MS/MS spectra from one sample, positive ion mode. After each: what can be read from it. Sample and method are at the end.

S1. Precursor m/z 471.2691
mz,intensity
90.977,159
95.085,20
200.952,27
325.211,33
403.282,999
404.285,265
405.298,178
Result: No annotation. RT = 6.7 min

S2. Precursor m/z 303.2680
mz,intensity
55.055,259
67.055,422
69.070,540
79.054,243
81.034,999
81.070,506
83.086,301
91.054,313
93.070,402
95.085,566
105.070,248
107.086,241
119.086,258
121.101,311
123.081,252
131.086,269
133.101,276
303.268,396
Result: Assigned ions: 95.085 C7H11+, 81.070 C6H9+, 81.034 C5H5O+, 69.070 C5H9+. Composition C21H35O+; not identified further. Confidence 1.00. RT = 6.7 min

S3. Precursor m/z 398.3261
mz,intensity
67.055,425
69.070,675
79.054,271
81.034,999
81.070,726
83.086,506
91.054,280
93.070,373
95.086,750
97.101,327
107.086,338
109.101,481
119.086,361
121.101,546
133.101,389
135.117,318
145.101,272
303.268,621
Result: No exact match. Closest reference: Radiclonic acid, CCC(C)CC(C)CC(CO)CC(C)C=C(C)C=C(CC(C)C(=O)O)C(=O)O ([M+NH4]+ 414.3214), shifted by -15.9949 (-O). That gives C23H40O4 ([M+NH4]+). The formula is firmer than the structure. RT = 6.7 min

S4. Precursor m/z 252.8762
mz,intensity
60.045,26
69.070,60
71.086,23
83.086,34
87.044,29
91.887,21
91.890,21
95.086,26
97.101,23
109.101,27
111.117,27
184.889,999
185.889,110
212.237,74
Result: Unassigned. RT = 6.7 min

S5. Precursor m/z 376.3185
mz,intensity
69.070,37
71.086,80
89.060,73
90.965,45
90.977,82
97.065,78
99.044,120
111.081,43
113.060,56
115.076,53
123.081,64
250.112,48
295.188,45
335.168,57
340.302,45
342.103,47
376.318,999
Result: Composition C22H43NNaO2+; not identified further. This ion alone may not settle the call. Confidence 0.93. RT = 6.7 min

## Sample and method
Organism: Homo sapiens
Instrument: Q Exactive
Run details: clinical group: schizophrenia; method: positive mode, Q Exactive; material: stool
Title: Schizophrenia and aging study
